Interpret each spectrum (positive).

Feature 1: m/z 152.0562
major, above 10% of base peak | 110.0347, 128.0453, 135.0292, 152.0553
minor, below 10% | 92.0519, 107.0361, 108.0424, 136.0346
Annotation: Ion formula C5H6N5O+; adduct and structure open. Class: Imidazopyrimidines. (p = 1.00). Elutes at 21 s.
Assigned peaks: 107.0361 C4H3N4+ loss of CH3NO; 110.0347 C4H4N3O+ loss of CH2N2; 135.0292 C5H3N4O+ loss of NH3; 152.0553 precursor

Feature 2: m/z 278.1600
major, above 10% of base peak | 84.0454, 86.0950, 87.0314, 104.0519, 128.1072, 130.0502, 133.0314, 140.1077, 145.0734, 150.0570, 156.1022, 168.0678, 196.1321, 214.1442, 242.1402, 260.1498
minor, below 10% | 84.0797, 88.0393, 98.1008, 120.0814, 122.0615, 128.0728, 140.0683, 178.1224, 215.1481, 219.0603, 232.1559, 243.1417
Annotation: Ion C12H24NO6+, likely [M+H]+ of C12H23NO6; structure open. (p = 0.96). Elutes at 29 s.
Assigned peaks: 88.0393 C3H6NO2+ loss of C9H18O4; 120.0814 C8H10N+ loss of C4H14O6; 128.1072 C7H14NO+ loss of C5H10O5; 130.0502 C5H8NO3+ loss of C7H16O3; 140.1077 C8H14NO+ loss of C4H10O5; 156.1022 C8H14NO2+ loss of C4H10O4; 178.1224 C11H16NO+ loss of CH8O5; 196.1321 C11H18NO2+ loss of CH6O4; 214.1442 C11H20NO3+ loss of CH2O2 + H2O; 260.1498 C12H22NO5+ loss of H2O

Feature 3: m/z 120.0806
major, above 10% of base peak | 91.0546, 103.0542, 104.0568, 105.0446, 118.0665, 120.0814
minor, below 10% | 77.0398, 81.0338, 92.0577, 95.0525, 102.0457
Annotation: Ion formula C8H10N+; adduct and structure open. (p = 1.00). Elutes at 31 s.
Assigned peaks: 91.0546 C7H7+ loss of CH3N; 103.0542 C8H7+ loss of NH3; 120.0814 precursor

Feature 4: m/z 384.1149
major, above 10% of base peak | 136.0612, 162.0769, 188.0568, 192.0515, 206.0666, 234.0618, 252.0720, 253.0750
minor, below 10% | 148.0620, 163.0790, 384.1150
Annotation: C14H17N5O8, seen as [M+H]+. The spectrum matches S-N6-succinyladenosine, O=C(O)CC(Nc1ncnc2c1ncn2C1OC(CO)C(O)C1O)C(=O)O (MSI level 2). Elutes at 39 s.
Assigned peaks: 148.0620 C6H6N5+; 188.0568 C8H6N5O+ loss of C6H12O7; 192.0515 C7H6N5O2+ loss of C7H12O6; 252.0720 C9H10N5O4+ (*n1cnc2c(NC(CC(=O)O)C(=O)O)ncnc21); 384.1150 precursor

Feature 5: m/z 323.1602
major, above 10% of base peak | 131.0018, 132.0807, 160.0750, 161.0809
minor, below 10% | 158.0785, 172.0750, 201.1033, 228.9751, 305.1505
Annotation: Tentative composition C16H23N2O5+. (p = 0.83). Elutes at 41 s.
Assigned peaks: 132.0807 C9H10N+ loss of C7H13NO5; 160.0750 C10H10NO+ loss of C6H13NO4; 172.0750 C11H10NO+ loss of C5H13NO4; 201.1033 C12H13N2O+ loss of C4H10O4; 305.1505 C16H21N2O4+ loss of H2O

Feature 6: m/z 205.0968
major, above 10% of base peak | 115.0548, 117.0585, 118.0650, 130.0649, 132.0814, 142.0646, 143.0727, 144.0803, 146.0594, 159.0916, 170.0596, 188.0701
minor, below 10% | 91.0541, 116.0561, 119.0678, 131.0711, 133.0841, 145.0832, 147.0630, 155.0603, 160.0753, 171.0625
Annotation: [M+H]+ of Tryptophan (C11H12N2O2); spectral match. c1cccc2[nH]cc(CC(N)C(=O)O)c12. Belongs to Indoles and derivatives. Elutes at 57 s.
Assigned peaks: 91.0541 C7H7+ loss of C4H6N2O2; 115.0548 C9H7+ loss of C2H6N2O2; 118.0650 C8H8N+ (*c1c[nH]c2ccccc12); 130.0649 C9H8N+ indolylmethyl (quinolinium); 132.0814 C9H10N+ (*Cc1c[nH]c2ccccc12); 142.0646 C10H8N+ loss of CH5NO2; 143.0727 C10H9N+•; 144.0803 C10H10N+ loss of CH3NO2; 146.0594 C9H8NO+ loss of C2H5NO; 159.0916 C10H11N2+ tryptophan immonium; 170.0596 C11H8NO+ loss of H2O + NH3; 188.0701 C11H10NO2+ loss of NH3

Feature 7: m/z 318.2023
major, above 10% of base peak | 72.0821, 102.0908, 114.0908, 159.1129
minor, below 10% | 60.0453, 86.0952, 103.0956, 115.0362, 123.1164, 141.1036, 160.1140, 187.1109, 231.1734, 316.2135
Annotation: Ion C14H28N3O5+, likely [M+H]+ of C14H27N3O5; structure open. (p = 0.97). Elutes at 146 s.
Assigned peaks: 102.0908 C5H12NO+; 114.0908 C6H12NO+; 123.1164 C9H15+ loss of C5H13N3O5; 159.1129 C7H15N2O2+ loss of C7H13NO3
Ranked candidates for C14H27N3O5 [M+H]+: Ser-Val-Leu, CC(C)CC(NC(=O)C(NC(=O)C(N)CO)C(C)C)C(=O)O (0.14); Ser-Val-Ile, CCC(C)C(NC(=O)C(NC(=O)C(N)CO)C(C)C)C(=O)O (0.07); something else (0.79)

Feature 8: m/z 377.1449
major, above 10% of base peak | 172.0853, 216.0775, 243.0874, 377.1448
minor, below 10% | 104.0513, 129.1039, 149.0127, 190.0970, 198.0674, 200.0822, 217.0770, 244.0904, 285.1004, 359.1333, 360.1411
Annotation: Level 2: Riboflavin | C17H20N4O6 | [M+H]+ | Cc1cc2nc3c(=O)[nH]c(=O)nc-3n(CC(O)C(O)C(O)CO)c2cc1C. Belongs to Pteridines and derivatives. Elutes at 168 s.
Assigned peaks: 200.0822 C11H10N3O+ loss of C6H11NO5; 359.1333 C17H19N4O5+ loss of H2O; 377.1448 precursor

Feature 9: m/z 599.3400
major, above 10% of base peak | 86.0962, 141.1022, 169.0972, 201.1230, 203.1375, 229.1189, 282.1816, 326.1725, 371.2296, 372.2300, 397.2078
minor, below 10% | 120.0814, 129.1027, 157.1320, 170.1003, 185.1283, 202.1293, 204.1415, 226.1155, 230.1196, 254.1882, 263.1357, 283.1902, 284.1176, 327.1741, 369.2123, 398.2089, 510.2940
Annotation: Ion C27H47N6O9+, likely [M+H]+ of C27H46N6O9; structure open. (p = 0.98). Elutes at 201 s.
Assigned peaks: 86.0962 C5H12N+; 120.0814 C8H10N+; 129.1027 C6H13N2O+; 141.1022 C7H13N2O+; 169.0972 C8H13N2O2+; 185.1283 C9H17N2O2+; 201.1230 C9H17N2O3+; 263.1357 C9H19N4O5+; 282.1816 C14H24N3O3+; 371.2296 C17H31N4O5+; 397.2078 C18H29N4O6+; 510.2940 C24H40N5O7+ loss of C3H7NO2

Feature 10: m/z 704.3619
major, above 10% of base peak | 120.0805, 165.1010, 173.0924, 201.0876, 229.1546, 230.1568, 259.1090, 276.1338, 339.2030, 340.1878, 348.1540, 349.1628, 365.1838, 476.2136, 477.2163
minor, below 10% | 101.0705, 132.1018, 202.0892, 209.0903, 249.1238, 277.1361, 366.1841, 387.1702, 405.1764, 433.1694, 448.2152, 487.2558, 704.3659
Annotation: Ion C33H50N7O10+, likely [M+H]+ of C33H49N7O10; structure open. Class: Polypeptides. (p = 0.97). Elutes at 206 s.
Assigned peaks: 101.0705 C4H9N2O+; 120.0805 C8H10N+; 132.1018 C6H14NO2+; 165.1010 C7H11N5+•; 173.0924 C7H13N2O3+; 229.1546 C11H21N2O3+; 249.1238 C13H17N2O3+; 259.1090 C14H15N2O3+; 276.1338 C14H18N3O3+; 366.1841 C26H24NO+; 476.2136 C22H30N5O7+; 704.3659 precursor

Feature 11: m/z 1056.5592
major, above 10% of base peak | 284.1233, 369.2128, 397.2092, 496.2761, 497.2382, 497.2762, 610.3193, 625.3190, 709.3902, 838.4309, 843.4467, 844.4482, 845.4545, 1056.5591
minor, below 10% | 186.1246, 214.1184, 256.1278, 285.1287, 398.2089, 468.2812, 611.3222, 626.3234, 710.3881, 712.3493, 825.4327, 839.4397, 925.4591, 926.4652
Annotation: Not annotated. Elutes at 225 s.

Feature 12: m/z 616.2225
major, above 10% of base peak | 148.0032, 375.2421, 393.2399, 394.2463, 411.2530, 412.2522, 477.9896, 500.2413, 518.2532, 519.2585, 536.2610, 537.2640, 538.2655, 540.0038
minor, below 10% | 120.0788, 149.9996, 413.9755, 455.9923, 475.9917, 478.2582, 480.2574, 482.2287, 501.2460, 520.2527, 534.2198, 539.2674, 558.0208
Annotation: Ion C26H43NNaO10S2+, likely [M+Na]+ of C26H43NO10S2; structure open. (p = 0.97). Elutes at 230 s.
Assigned peaks: 120.0788 C6H11NNa+; 394.2463 C19H40NO3S2+; 411.2530 C21H40NaO4S+; 478.2582 C24H41NNaO5S+ loss of C2H2O5S; 518.2532 C26H41NNaO6S+ loss of H2O4S; 534.2198 C24H40NO8S2+ loss of C2H3NaO2; 536.2610 C26H41NaO10+•

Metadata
Organism or sample type: Mus musculus
Instrument: impact
Preparation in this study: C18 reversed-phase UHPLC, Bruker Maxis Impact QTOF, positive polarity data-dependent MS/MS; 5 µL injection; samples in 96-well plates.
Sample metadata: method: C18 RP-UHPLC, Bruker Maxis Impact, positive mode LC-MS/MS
